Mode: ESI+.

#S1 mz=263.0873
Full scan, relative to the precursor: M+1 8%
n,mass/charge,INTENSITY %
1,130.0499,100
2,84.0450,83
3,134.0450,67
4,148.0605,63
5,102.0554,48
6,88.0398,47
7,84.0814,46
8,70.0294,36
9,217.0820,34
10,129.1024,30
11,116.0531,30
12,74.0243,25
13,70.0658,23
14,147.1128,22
Ion C9H15N2O7+, likely [M+H]+ of C9H14N2O7; structure open. Retention time: 11.9 min. Energy setting: 35.

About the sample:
Organism: Bacteroides thetaiotaomicron
MS platform: Thermo Q-Exactive HF
Time: 24 h
Material: microbial cells
Strain: ATCC 29148
Treatment: 13C-labelled inulin tracer
Method: HILIC-HRMS
Project: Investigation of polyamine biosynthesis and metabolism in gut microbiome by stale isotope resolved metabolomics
